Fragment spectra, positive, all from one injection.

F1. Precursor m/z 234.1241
[234.1240] 100 C12H16N3O2+ precursor; [74.0604] 10 C3H8NO+ (C9H8N2O lost); [70.0655] 10 C4H8N+ (C8H8N2O2 lost); [86.0966] 8 C5H12N+ (C7H4N2O2 lost); [217.1073] 6; [97.0762] 5 C5H9N2+ (C7H7NO2 lost); [176.0708] 5 C10H10NO2+ (C2H6N2 lost); [150.0554] 5 C8H8NO2+ (C4H8N2 lost); [153.0912] 4 C9H13O2+ (C3H3N3 lost); [174.0916] 3 C11H12NO+ (CH4N2O lost); [155.0704] 3; [130.0652] 3 C9H8N+ (C3H8N2O2 lost); [135.0806] 3 C9H11O+ (C3H5N3O lost); [132.1021] 3; [85.0762] 3 C4H9N2+ (C8H7NO2 lost); [146.0965] 3 C10H12N+ (C2H4N2O2 lost); [181.0859] 3; [173.0811] 3; [87.0999] 3; [113.9640] 2; [86.0602] 2 C4H8NO+ (C8H8N2O lost); [187.1442] 2; [199.0966] 2; [193.9300] 2; [56.0500] 2 C3H6N+ (C9H10N2O2 lost); [217.0973] 2 C12H13N2O2+ (NH3 lost); [85.0286] 2 C4H5O2+ (C8H11N3 lost); [216.1134] 2 C12H14N3O+ (H2O lost)
Annotation: C12H16N3O2+; most likely C12H15N3O2 as [M+H]+. No structure assigned. (p = 0.83). Retention 42 s.

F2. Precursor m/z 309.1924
[309.1920] 100 C15H25N4O3+ precursor; [236.1284] 49 C13H18NO3+ (C2H7N3 lost); [188.0709] 27; [100.1122] 24 C6H14N+; [165.0549] 19 C9H9O3+ (C6H16N4 lost); [72.0811] 18 C4H10N+; [132.0809] 18 C9H10N+ (C6H15N3O3 lost); [235.1442] 17 C13H19N2O2+ (C2H6N2O lost); [178.0714] 16; [146.0604] 15 C9H8NO+ (C6H17N3O2 lost); [292.1660] 14 C15H22N3O3+ (NH3 lost); [129.1024] 13 C6H13N2O+ (C9H12N2O2 lost); [88.0395] 12 C3H6NO2+; [137.1077] 11 C8H13N2+ (C7H12N2O3 lost); [253.1543] 11 C13H21N2O3+ (C2H4N2 lost); [84.0810] 10 C5H10N+; [261.1235] 8; [278.1503] 8 C14H20N3O3+ (CH5N lost); [86.0966] 8 C5H12N+; [115.0867] 8 C5H11N2O+ (C10H14N2O2 lost); [237.1319] 7; [211.1052] 7; [122.0811] 6 C4H12NO3+ (C11H13N3 lost); [264.2066] 6; [70.0654] 6 C4H8N+; [114.1025] 6 C5H12N3+ (C10H13NO3 lost); [120.0807] 6 C8H10N+ (C7H15N3O3 lost); [125.0960] 6 C8H13O+ (C7H12N4O2 lost)
Annotation: C15H25N4O3+ fits the precursor and fragments; [M+H]+ of C15H24N4O3. Structure not assigned. Retention 54 s.

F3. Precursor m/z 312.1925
[70.0655] 100 C4H8N+; [213.1236] 66 C10H17N2O3+ (C5H9NO lost); [116.0708] 43 C5H10NO2+ (C10H16N2O2 lost); [197.1286] 38 C10H17N2O2+ (C5H9NO2 lost); [104.0529] 37; [169.1337] 32 C9H17N2O+ (C6H9NO3 lost); [72.0811] 30 C4H10N+; [56.0500] 19; [312.1923] 17 C15H26N3O4+ precursor; [136.0758] 16; [84.0810] 14; [214.1269] 10; [86.0966] 9; [171.1494] 8; [140.0705] 8; [248.9008] 8; [171.0765] 7; [237.1599] 7; [182.0815] 7; [98.0601] 7; [61.0111] 7; [170.1370] 6; [71.0689] 6; [165.0549] 6; [120.0809] 5; [294.1333] 5; [121.0648] 5; [110.0713] 5
Annotation: Tentative: Val-pro-pro (C15H25N3O4, [M+H]+), CC(C)C(N)C(=O)N1CCCC1C(=O)N1CCCC1C(=O)O, or a close isomer. Belongs to Organic Polymers > Polypeptides. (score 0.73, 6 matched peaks). Retention 59 s.

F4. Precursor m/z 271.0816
[127.0391] 100 C6H7O3+ (C6H8O4 lost); [165.0548] 67 C9H9O3+ (C3H6O4 lost); [183.0653] 44 C9H11O4+ (C3H4O3 lost); [225.0772] 41; [253.0708] 39 C12H13O6+ (H2O lost); [235.0605] 39 C12H11O5+ (2 H2O lost); [207.0654] 34 C11H11O4+ (CH2O2 + H2O lost); [179.0705] 31 C10H11O3+ (C2H4O4 lost); [193.0499] 31 C10H9O4+ (C2H6O3 lost); [151.0392] 29 C8H7O3+ (C4H8O4 lost); [248.9011] 27; [192.9108] 24; [84.9600] 22; [123.0442] 22 C7H7O2+ (C5H8O5 lost); [153.0547] 20 C8H9O3+ (C4H6O4 lost); [174.9001] 19; [70.0656] 18; [169.0498] 18 C8H9O4+ (C4H6O3 lost); [220.9057] 16; [149.0599] 16 C9H9O2+ (C3H6O5 lost); [137.0599] 15 C8H9O2+ (C4H6O5 lost); [101.0235] 15 C4H5O3+ (C8H10O4 lost); [154.0866] 13; [211.0603] 13 C10H11O5+ (C2H4O2 lost); [114.0915] 12; [141.0546] 12 C7H9O3+ (C5H6O4 lost); [72.0811] 11; [243.0867] 11 C11H15O6+ (CO lost)
Annotation: Formula C12H14O7 ([M+H]+), rings plus double bonds: 6. No structure assigned. Retention 55 s.

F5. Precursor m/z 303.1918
[285.1812] 100 C14H25N2O4+ (H2O lost); [126.0915] 84 C7H12NO+ (C7H15NO4 lost); [86.0966] 40 C5H12N+; [239.1756] 26 C13H23N2O2+ (CH2O2 + H2O lost); [72.0811] 25 C4H10N+; [245.1287] 20; [185.1650] 20 C10H21N2O+ (C4H6O4 lost); [159.1129] 20 C7H15N2O2+ (C7H12O3 lost); [84.0810] 15 C5H10N+; [286.1850] 14; [216.1023] 13; [70.0655] 12 C4H8N+; [87.0442] 11 C4H7O2+; [98.0603] 11 C5H8NO+; [128.1071] 10 C7H14NO+ (C7H13NO4 lost); [144.1020] 9 C7H14NO2+ (C7H13NO3 lost); [213.1597] 9 C11H21N2O2+ (C3H6O3 lost); [253.8806] 8; [217.1058] 7; [154.0863] 6 C8H12NO2+ (C6H15NO3 lost); [187.1077] 6 C8H15N2O3+ (C6H12O2 lost); [127.0947] 6; [238.0158] 6; [240.1786] 6; [179.0704] 5; [196.9895] 5; [116.0706] 5 C5H10NO2+ (C9H17NO3 lost); [185.0833] 5
Annotation: C14H27N2O5+; most likely C14H26N2O5 as [M+H]+. No structure assigned. (p = 0.97). Retention 52 s.

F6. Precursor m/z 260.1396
[95.0605] 100 C5H7N2+ (C9H11NO2 lost); [260.1396] 73 C14H18N3O2+ precursor; [121.0650] 72 C8H9O+ (C6H9N3O lost); [112.0871] 64 C5H10N3+ (C9H8O2 lost); [70.0655] 34 C4H8N+ (C10H10N2O2 lost); [242.1292] 13 C14H16N3O+ (H2O lost); [107.0493] 7 C7H7O+ (C7H11N3O lost); [102.0551] 7 C4H8NO2+ (C10H10N2 lost); [74.0968] 7 C4H12N+ (C10H6N2O2 lost); [84.0810] 7 C5H10N+ (C9H8N2O2 lost); [140.0343] 6; [129.1025] 6 C6H13N2O+ (C8H5NO lost); [243.1339] 6; [122.0683] 6; [132.1021] 5 C6H14NO2+ (C8H4N2 lost); [86.0966] 5 C5H12N+ (C9H6N2O2 lost); [197.1285] 4; [96.0639] 4; [242.1488] 3; [72.0812] 3; [172.1081] 3; [93.0700] 3; [113.0904] 3; [130.0865] 3; [84.0446] 3; [116.0707] 3; [101.0599] 2; [214.1438] 2
Annotation: C14H18N3O2+; most likely C14H17N3O2 as [M+H]+. No structure assigned. (p = 1.00). Retention 44 s.
Candidates for C14H17N3O2 [M+H]+, with the chance of each: O=C(CCc1ccccc1O)NCCc1cnc[nH]1 0.19 | none of these 0.81

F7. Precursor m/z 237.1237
[166.0865] 100 C9H12NO2+ (C3H5NO lost); [120.0810] 84 C8H10N+ (C4H7NO3 lost); [192.0657] 33; [142.0501] 23; [221.1288] 18; [105.0336] 18; [114.0552] 13; [163.0756] 12; [149.0600] 11 C9H9O2+ (C3H8N2O lost); [167.0898] 11; [137.1076] 9; [237.1237] 8 C12H17N2O3+ precursor; [192.1020] 8; [191.1183] 7 C11H15N2O+ (CH2O2 lost); [121.0843] 6; [59.0497] 6; [84.0446] 5; [90.9768] 4; [190.1230] 4; [164.0710] 3; [132.0809] 3; [220.1339] 3; [148.0758] 3; [131.0494] 2 C9H7O+ (C3H10N2O2 lost); [146.0604] 2; [213.9232] 2; [136.0759] 2; [203.1180] 2
Annotation: Formula C12H16N2O3, ion [M+H]+. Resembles Ala-phe (CC(N)C(=O)NC(Cc1ccccc1)C(=O)O) but not peak for peak; possibly an isomer. (Carboxylic acids and derivatives). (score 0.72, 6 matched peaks). Retention 59 s.

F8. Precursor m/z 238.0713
[142.0501] 100 C6H8NO3+ (C5H4O2 lost); [166.0865] 78 C9H12NO2+ (C2O3 lost); [120.0809] 64 C8H10N+ (C3H2O5 lost); [105.0337] 60 C7H5O+ (C4H7NO4 lost); [114.0551] 60 C5H8NO2+ (C6H4O3 lost); [192.0657] 46 C10H10NO3+ (CH2O2 lost); [163.0756] 45 C10H11O2+ (CHNO3 lost); [149.0599] 39 C9H9O2+ (C2H3NO3 lost); [84.0446] 30 C4H6NO+ (C7H6O4 lost); [59.0497] 24 C3H7O+ (C8H5NO4 lost); [164.0709] 21 C9H10NO2+ (C2H2O3 lost); [137.1075] 14; [167.0900] 10; [193.0692] 8; [191.1263] 8; [238.0712] 7 C11H12NO5+ precursor; [121.0843] 7; [143.0534] 6; [101.0599] 6 C5H9O2+ (C6H3NO3 lost); [82.0653] 5 C5H8N+ (C6H4O5 lost); [170.0452] 5 C7H8NO4+ (C4H4O lost); [68.0498] 5 C4H6N+ (C7H6O5 lost); [221.1287] 5; [146.0601] 5 C9H8NO+ (C2H4O4 lost); [73.0288] 4 C3H5O2+ (C8H7NO3 lost); [191.1178] 4; [148.0758] 4; [107.0492] 3
Annotation: Composition C11H12NO5+; not identified further. (p = 0.99). Retention 62 s.

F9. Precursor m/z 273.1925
[273.1924] 100 C12H25N4O3+ precursor; [157.1338] 28 C8H17N2O+ (C4H8N2O2 lost); [86.0966] 25 C5H12N+ (C7H13N3O3 lost); [186.1127] 21 C9H16NO3+ (C3H9N3 lost); [116.0708] 17 C5H10NO2+ (C7H15N3O lost); [70.0655] 14 C4H8N+; [203.1505] 12 C8H19N4O2+ (C4H6O lost); [185.1286] 11 C9H17N2O2+ (C3H8N2O lost); [171.0767] 11 C7H11N2O3+ (C5H14N2 lost); [153.0661] 9; [115.0867] 8 C5H11N2O+ (C7H14N2O2 lost); [72.0812] 6 C4H10N+; [142.1229] 4 C8H16NO+ (C4H9N3O2 lost); [227.1029] 4; [84.0810] 4 C5H10N+ (C7H15N3O3 lost); [158.0926] 4 C6H12N3O2+ (C6H13NO lost); [256.1658] 3 C12H22N3O3+ (NH3 lost); [71.0609] 3 C3H7N2+; [130.0865] 3 C6H12NO2+ (C6H13N3O lost); [88.0871] 3 C3H10N3+ (C9H15NO3 lost); [228.1342] 3 C10H18N3O3+ (C2H7N lost); [158.1293] 3 C7H16N3O+ (C5H9NO2 lost); [203.1394] 2 C9H19N2O3+ (C3H6N2 lost); [158.1179] 2 C8H16NO2+ (C4H9N3O lost); [98.0601] 2 C5H8NO+ (C7H17N3O2 lost); [88.0758] 2 C4H10NO+ (C8H15N3O2 lost); [257.1499] 2; [187.1159] 2
Annotation: C12H25N4O3+; most likely C12H24N4O3 as [M+H]+. No structure assigned. Class: Carboxylic acids and derivatives. (p = 0.74). Retention 37 s.
Candidates for C12H24N4O3 [M+H]+, with the chance of each: CCCC(=O)NC(CCCNC(=N)N(C)C)C(=O)O (in silico) 0.06 | CCCC(=O)NC(CCCNC(=NC)NC)C(=O)O 0.05 | none of these 0.89

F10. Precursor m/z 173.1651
[156.1386] 100 C9H18NO+ (NH3 lost); [72.0812] 39 C4H10N+ (C5H11NO lost); [173.1651] 24 C9H21N2O+ precursor; [157.1419] 10; [95.0856] 8 C7H11+ (C2H10N2O lost); [114.0916] 8 C6H12NO+ (C3H9N lost); [113.0236] 7; [85.0650] 6 C5H9O+ (C4H12N2 lost); [57.0704] 5 C4H9+ (C5H12N2O lost); [84.0810] 4; [97.0649] 3; [149.9406] 3; [157.0501] 3; [86.0966] 3; [127.0868] 2; [67.0547] 2; [128.0708] 2; [73.0845] 2; [131.9301] 2; [146.0605] 2; [109.0651] 2; [149.9615] 2; [127.0758] 2; [109.1015] 2; [131.1181] 2; [102.0915] 2; [139.0755] 2; [81.0702] 2
Annotation: C9H21N2O+; most likely C9H20N2O as [M+H]+. No structure assigned. Class: Carboximidic acids and derivatives. (p = 0.96). Retention 38 s.

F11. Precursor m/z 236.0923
[120.0810] 100 C8H10N+ (C4H4O4 lost); [174.0916] 100 C11H12NO+ (CH2O3 lost); [146.0966] 80 C10H12N+ (C2H2O4 lost); [174.1028] 32; [236.0920] 23 C12H14NO4+ precursor; [220.1335] 21; [218.0926] 17; [72.0811] 15 C4H10N+ (C8H4O4 lost); [175.0949] 13; [107.0493] 9 C7H7O+ (C5H7NO3 lost); [147.0999] 9; [95.0605] 7; [172.0760] 6 C11H10NO+ (CH2O2 + H2O lost); [123.0554] 6; [190.0865] 5 C11H12NO2+ (CH2O2 lost); [90.9768] 5; [175.1061] 4; [162.0551] 4 C9H8NO2+ (C3H6O2 lost); [192.1018] 4; [129.0702] 4; [121.0841] 4; [80.0497] 4; [91.0543] 3; [219.0959] 3; [116.0707] 3; [74.0604] 3; [121.0649] 3; [145.0650] 3
Annotation: C12H14NO4+; most likely C12H13NO4 as [M+H]+. No structure assigned. Class: Carboxylic acids and derivatives. (p = 0.96). Retention 37 s.
Candidates for C12H13NO4 [M+H]+, with the chance of each: 2-(2-oxopropanoylamino)-3-phenylpropanoic acid, CC(=O)C(=O)NC(Cc1ccccc1)C(=O)O 0.14 | 2-(ethenoxycarbonylamino)-3-phenylpropanoic acid, C=COC(=O)NC(Cc1ccccc1)C(=O)O 0.05 | none of these 0.81

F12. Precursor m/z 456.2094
[70.0655] 100 C4H8N+; [203.1028] 87 C8H15N2O4+; [197.0921] 30 C9H13N2O3+; [116.0708] 23 C5H10NO2+; [229.1551] 17 C11H21N2O3+; [127.0866] 13 C6H11N2O+; [136.0760] 10 C8H10NO+; [86.0965] 9 C5H12N+; [155.0818] 9 C7H11N2O2+; [84.0809] 7 C5H10N+; [72.0812] 6 C4H10N+; [260.1243] 6 C10H18N3O5+ (C9H12N2O3 lost); [185.0923] 6 C8H13N2O3+; [438.2012] 6; [204.1064] 5; [156.0770] 5 C6H10N3O2+; [254.1132] 5 C11H16N3O4+; [275.1749] 4; [162.0553] 4; [198.0953] 3; [77.8918] 3; [451.9042] 3; [278.8011] 3; [236.1027] 3; [109.9428] 3; [243.7389] 3; [233.8949] 3; [73.0196] 3
Annotation: C19H30N5O8+; most likely C19H29N5O8 as [M+H]+. No structure assigned. (p = 0.97). Retention 57 s.
Candidates for C19H29N5O8 [M+H]+, with the chance of each: CC(=O)NCC(=O)N1CCCC1C(=O)NCC(=O)N1CCCC1C(=O)NC(CO)C(=O)O (in silico) 0.13 | none of these 0.87

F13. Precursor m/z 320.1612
[84.0809] 100 C5H10N+; [129.1024] 73 C6H13N2O+ (C10H9NO3 lost); [320.1607] 64 C16H22N3O4+ precursor; [146.0601] 50 C9H8NO+ (C7H14N2O3 lost); [114.0551] 50 C5H8NO2+; [206.0930] 33 C10H12N3O2+ (C6H10O2 lost); [130.0866] 28 C6H12NO2+ (C10H10N2O2 lost); [86.0966] 21 C5H12N+; [303.0988] 19; [147.1130] 16 C6H15N2O2+ (C10H7NO2 lost); [160.0758] 15 C10H10NO+ (C6H12N2O3 lost); [159.0919] 15 C10H11N2+ (C6H11NO4 lost); [303.1338] 12 C16H19N2O4+ (NH3 lost); [72.0811] 12 C4H10N+; [88.0394] 11 C3H6NO2+; [132.1022] 11 C6H14NO2+ (C10H8N2O2 lost); [132.0806] 10 C9H10N+ (C7H12N2O4 lost); [146.1175] 9 C7H16NO2+ (C9H6N2O2 lost); [236.1275] 9; [70.0655] 9 C4H8N+; [142.0501] 9 C6H8NO3+ (C10H14N2O lost); [284.1391] 9 C16H18N3O2+ (2 H2O lost); [136.0759] 8 C8H10NO+ (C8H12N2O3 lost); [130.0652] 8 C9H8N+ (C7H14N2O4 lost); [116.0708] 8 C5H10NO2+; [121.0651] 8 C8H9O+ (C8H13N3O3 lost); [261.0842] 7; [144.0806] 7 C10H10N+ (C6H12N2O4 lost)
Annotation: C16H22N3O4+; most likely C16H21N3O4 as [M+H]+. No structure assigned. (p = 0.87). Retention 52 s.
Candidates for C16H21N3O4 [M+H]+, with the chance of each: NCCCCC(NC(=O)Cc1c[nH]c2ccc(O)cc12)C(=O)O (in silico) 0.12 | NCCCC(NC(Cc1c[nH]c2ccccc12)C(=O)O)C(=O)O 0.04 | none of these 0.84

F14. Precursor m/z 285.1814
[126.0915] 100 C7H12NO+ (C7H13NO3 lost); [188.0708] 92; [285.1812] 77 C14H25N2O4+ precursor; [105.0337] 58 C7H5O+ (C7H20N2O3 lost); [239.1757] 30 C13H23N2O2+ (CH2O2 lost); [162.0551] 28; [240.0982] 28; [146.0602] 25 C9H8NO+ (C5H17NO3 lost); [84.0810] 21 C5H10N+; [121.0650] 15 C8H9O+ (C6H16N2O3 lost); [205.0974] 15 C11H13N2O2+ (C3H12O2 lost); [128.1071] 15 C7H14NO+ (C7H11NO3 lost); [98.0602] 14 C5H8NO+ (C9H17NO3 lost); [86.0966] 12 C5H12N+ (C9H13NO4 lost); [189.0743] 12; [134.0603] 12 C8H8NO+ (C6H17NO3 lost); [70.0655] 11 C4H8N+; [266.1389] 10; [132.0118] 10; [134.0966] 9 C9H12N+ (C5H13NO4 lost); [194.0815] 8; [151.0504] 8 C7H7N2O2+ (C7H18O2 lost); [105.0700] 8 C8H9+ (C6H16N2O4 lost); [163.0755] 7; [170.0815] 7 C8H12NO3+ (C6H13NO lost); [127.0948] 7; [240.0869] 7; [152.0707] 6 C8H10NO2+ (C6H15NO2 lost)
Annotation: Composition C14H25N2O4+; not identified further. (p = 0.92). Retention 49 s.

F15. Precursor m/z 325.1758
[325.1764] 100 C16H25N2O5+ precursor; [84.0810] 55 C5H10N+; [130.0865] 55 C6H12NO2+ (C10H13NO3 lost); [70.0655] 55 C4H8N+; [213.1237] 46 C10H17N2O3+ (C6H8O2 lost); [126.0551] 20 C6H8NO2+ (C10H17NO3 lost); [211.1446] 19 C11H19N2O2+ (C5H6O3 lost); [86.0966] 17 C5H12N+; [183.1494] 16 C10H19N2O+ (C6H6O4 lost); [116.0709] 13 C5H10NO2+; [102.0915] 11 C5H12NO+; [200.1282] 9 C10H18NO3+ (C6H7NO2 lost); [108.0446] 9 C6H6NO+; [156.0770] 8; [122.0715] 7; [97.0286] 6 C5H5O2+; [110.0714] 6; [98.0601] 6 C5H8NO+; [88.0759] 6 C4H10NO+; [128.0707] 4 C6H10NO2+ (C10H15NO3 lost); [133.1015] 4 C10H13+ (C6H12N2O5 lost); [211.1343] 4; [307.1659] 4 C16H23N2O4+ (H2O lost); [154.1226] 4 C9H16NO+ (C7H9NO4 lost); [173.0964] 4 C12H13O+ (C4H12N2O4 lost); [228.1596] 4 C12H22NO3+ (C4H3NO2 lost); [273.0802] 3; [191.1067] 3 C12H15O2+ (C4H10N2O3 lost)
Annotation: Composition C16H25N2O5+; not identified further. Another ion of the same compound would help confirm this. (p = 0.90). Retention 45 s.

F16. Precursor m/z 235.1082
[166.0865] 100 C9H12NO2+ (C3H3NO lost); [120.0810] 72 C8H10N+ (C4H5NO3 lost); [158.0603] 51 C10H8NO+ (C2H7NO2 lost); [190.1227] 46; [175.0868] 38 C10H11N2O+ (C2H4O2 lost); [176.0709] 31 C10H10NO2+ (C2H5NO lost); [193.0974] 15 C10H13N2O2+ (C2H2O lost); [146.0603] 13 C9H8NO+ (C3H7NO2 lost); [217.0975] 10 C12H13N2O2+ (H2O lost); [235.1081] 9 C12H15N2O3+ precursor; [119.0731] 9; [217.1076] 8; [90.9768] 8; [191.1180] 7 C11H15N2O+ (CO2 lost); [135.0807] 6 C9H11O+ (C3H4N2O2 lost); [86.0602] 6 C4H8NO+ (C8H7NO2 lost); [137.1076] 6 C8H13N2+ (C4H2O3 lost); [132.0810] 6 C9H10N+ (C3H5NO3 lost); [193.9302] 6; [130.0653] 5 C9H8N+ (C3H7NO3 lost); [165.0912] 5 C10H13O2+ (C2H2N2O lost); [121.0648] 5 C8H9O+ (C4H6N2O2 lost); [159.0641] 5; [97.0649] 4 C6H9O+ (C6H6N2O2 lost); [139.0392] 4 C7H7O3+ (C5H8N2 lost); [86.0966] 4; [137.0964] 4 C9H13O+ (C3H2N2O2 lost); [172.1123] 4
Annotation: C12H15N2O3+; most likely C12H14N2O3 as [M+H]+. No structure assigned. (p = 0.78). Retention 60 s.

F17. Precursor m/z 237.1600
[220.1335] 100 C13H18NO2+ (NH3 lost); [237.1600] 81 C13H21N2O2+ precursor; [72.0812] 62 C4H10N+ (C9H11NO2 lost); [149.0600] 52 C9H9O2+ (C4H12N2 lost); [221.1371] 16; [105.0337] 14 C7H5O+ (C6H16N2O lost); [121.0649] 14 C8H9O+ (C5H12N2O lost); [163.0755] 10 C10H11O2+ (C3H10N2 lost); [137.1075] 8 C8H13N2+ (C5H8O2 lost); [59.0496] 6 C3H7O+ (C10H14N2O lost); [101.0599] 5 C5H9O2+ (C8H12N2 lost); [192.0660] 5; [132.0480] 5; [150.0632] 4; [120.0808] 4 C8H10N+ (C5H11NO2 lost); [90.9767] 3; [55.0548] 3; [163.1232] 3; [73.0845] 2; [89.1074] 2; [107.0492] 2; [83.0493] 2; [213.9230] 2; [127.0390] 2; [86.0602] 2; [206.0453] 2; [174.0584] 1; [178.0865] 1
Annotation: C13H21N2O2+; most likely C13H20N2O2 as [M+H]+. No structure assigned. Class: Benzene and substituted derivatives. (p = 0.95). Retention 52 s.
Candidates for C13H20N2O2 [M+H]+, with the chance of each: N-(4-aminobutyl)-3-(2-hydroxyphenyl)propanamide, NCCCCNC(=O)CCc1ccccc1O 0.10 | N-(4-aminobutyl)-3-(4-hydroxyphenyl)propanimidic acid, NCCCCNC(=O)CCc1ccc(O)cc1 0.08 | NCCCCNC(=O)CCc1cccc(O)c1 (in silico) 0.03 | none of these 0.79

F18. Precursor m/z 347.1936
[105.0661] 100 C3H9N2O2+; [60.0449] 80 C2H6NO+; [216.0982] 69 C8H14N3O4+ (C6H13NO2 lost); [181.0611] 27 C8H9N2O3+ (C6H18N2O3 lost); [331.1289] 25; [84.0810] 23 C5H10N+; [86.0967] 20 C5H12N+; [204.0872] 19 C8H14NO5+ (C6H13N3O lost); [72.0812] 18 C4H10N+; [136.0619] 16; [185.1652] 15 C10H21N2O+ (C4H6N2O5 lost); [149.0600] 14 C9H9O2+ (C5H18N4O4 lost); [70.0655] 13 C4H8N+; [164.0344] 11 C8H6NO3+ (C6H21N3O3 lost); [84.0447] 9 C4H6NO+; [132.1021] 9 C6H14NO2+; [283.1291] 8 C13H19N2O5+ (CH8N2O lost); [197.1286] 8 C10H17N2O2+ (C4H10N2O4 lost); [276.1237] 8; [74.0605] 8 C3H8NO+; [199.0714] 8 C8H11N2O4+ (C6H16N2O2 lost); [130.0652] 8 C9H8N+; [130.0864] 8 C6H12NO2+; [198.0876] 7 C8H12N3O3+ (C6H15NO3 lost); [110.0714] 7 C5H8N3+; [217.1013] 7; [116.0709] 7 C5H10NO2+; [311.1596] 6
Annotation: C14H27N4O6+; most likely C14H26N4O6 as [M+H]+. No structure assigned. (p = 0.96). Retention 42 s.
Candidates for C14H26N4O6 [M+H]+, with the chance of each: Ser-Gln-Ile, CCC(C)C(NC(=O)C(CCC(N)=O)NC(=O)C(N)CO)C(=O)O 0.05 | Ser-Gln-Leu, CC(C)CC(NC(=O)C(CCC(N)=O)NC(=O)C(N)CO)C(=O)O 0.05 | none of these 0.90

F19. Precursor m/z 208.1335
[208.1335] 100 C12H18NO2+ precursor; [131.0494] 32 C9H7O+ (C3H11NO lost); [60.0813] 14 C3H10N+ (C9H8O2 lost); [103.0544] 13 C8H7+ (C4H11NO2 lost); [107.0493] 9 C7H7O+ (C5H11NO lost); [149.0600] 8 C9H9O2+ (C3H9N lost); [191.1180] 6; [162.0553] 3; [149.1075] 3; [126.0221] 3; [105.0336] 2 C7H5O+ (C5H13NO lost); [132.0528] 2; [87.0442] 2 C4H7O2+ (C8H11N lost); [84.9599] 2; [58.0656] 2 C3H8N+ (C9H10O2 lost); [59.0496] 2 C3H7O+ (C9H11NO lost); [150.0633] 2; [79.0545] 1 C6H7+ (C6H11NO2 lost); [105.0700] 1 C8H9+ (C4H9NO2 lost); [192.1023] 1 C11H14NO2+ (CH4 lost); [133.1013] 1; [121.1013] 1; [108.0524] 1; [121.0650] 1; [163.1229] 1; [70.0656] 1; [149.0961] 1; [59.0734] 1
Annotation: Composition C12H18NO2+; not identified further. (p = 1.00). Retention 40 s.

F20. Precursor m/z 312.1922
[70.0655] 100 C4H8N+; [215.1394] 80 C10H19N2O3+ (C5H7NO lost); [312.1921] 46 C15H26N3O4+ precursor; [138.0553] 10 C7H8NO2+ (C8H18N2O2 lost); [98.0602] 9 C5H8NO+; [216.1429] 9; [209.0269] 8; [126.0552] 8 C6H8NO2+ (C9H18N2O2 lost); [180.0657] 7 C9H10NO3+ (C6H16N2O lost); [213.1235] 7 C10H17N2O3+ (C5H9NO lost); [234.0763] 6; [84.0811] 5 C5H10N+; [72.0811] 4 C4H10N+; [71.0688] 4; [195.1128] 3; [116.0707] 3; [182.0499] 3; [276.0869] 3; [180.0884] 3; [121.0651] 3; [199.1080] 3; [111.0443] 3; [136.0760] 3; [81.0337] 3; [214.1271] 3; [169.1338] 3; [178.0865] 2; [206.0817] 2
Annotation: C15H26N3O4+; most likely C15H25N3O4 as [M+H]+. No structure assigned. Class: Polypeptides. (p = 0.95). Retention 38 s.
Candidates for C15H25N3O4 [M+H]+, with the chance of each: Pro-Pro-Val, CC(C)C(NC(=O)C1CCCN1C(=O)C1CCCN1)C(=O)O 0.39 | Val-pro-pro, CC(C)C(N)C(=O)N1CCCC1C(=O)N1CCCC1C(=O)O 0.11 | Pro-Val-Pro, CC(C)C(NC(=O)C1CCCN1)C(=O)N1CCCC1C(=O)O 0.07 | none of these 0.43

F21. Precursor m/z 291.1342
[84.0810] 100 C5H10N+; [291.1342] 38 C15H19N2O4+ precursor; [275.1507] 32; [273.1239] 13 C15H17N2O3+ (H2O lost); [221.1177] 11 C13H17O3+ (C2H2N2O lost); [257.1400] 10; [86.0602] 9 C4H8NO+; [132.0657] 6 C5H10NO3+ (C10H9NO lost); [85.0844] 5; [110.0714] 5; [72.0811] 5 C4H10N+; [239.1285] 5; [86.0967] 5 C5H12N+; [70.0655] 4 C4H8N+; [215.1179] 4; [131.0816] 4; [114.0551] 4; [107.0858] 4; [105.0699] 3; [267.8831] 3; [159.0918] 3; [118.0864] 3; [144.0657] 3; [132.1021] 3; [123.0808] 2; [175.1120] 2; [74.0603] 2; [135.1169] 2
Annotation: Composition C15H19N2O4+; not identified further. (p = 0.98). Retention 43 s.

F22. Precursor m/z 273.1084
[171.0767] 100 C7H11N2O3+ (C4H6O3 lost); [153.0661] 65 C7H9N2O2+ (C4H8O4 lost); [227.1029] 39 C10H15N2O4+ (CH2O2 lost); [86.0966] 27 C5H12N+ (C6H5NO6 lost); [115.0868] 26 C5H11N2O+ (C6H6O5 lost); [116.0708] 23 C5H10NO2+ (C6H7NO4 lost); [185.1286] 20 C9H17N2O2+ (C2O4 lost); [273.1094] 20 C11H17N2O6+ precursor; [70.0655] 20 C4H8N+; [186.1127] 18 C9H16NO3+ (C2HNO3 lost); [84.0811] 16 C5H10N+ (C6H7NO6 lost); [72.0812] 14 C4H10N+; [255.0981] 13 C11H15N2O5+ (H2O lost); [110.0602] 11 C6H8NO+ (C5H9NO5 lost); [203.1503] 9; [172.0800] 9; [114.0913] 9 C6H12NO+ (C5H5NO5 lost); [127.0391] 8 C6H7O3+ (C5H10N2O3 lost); [242.1503] 8; [112.0759] 8 C6H10NO+ (C5H7NO5 lost); [203.1394] 8; [154.0694] 7; [172.1083] 7; [156.1386] 7; [71.0608] 7 C3H7N2+; [156.1023] 6 C8H14NO2+ (C3H3NO4 lost); [232.9236] 6; [209.0926] 6 C10H13N2O3+ (CH2O2 + H2O lost)
Annotation: C11H17N2O6+; most likely C11H16N2O6 as [M+H]+. No structure assigned. (p = 0.85). Retention 42 s.

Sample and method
Organism: Mus musculus
Instrument: Q Exactive
Material: feces
Method: C18 positive mode DDA Q Exactive
Title: Maternal Infant Mouse Antibiotics
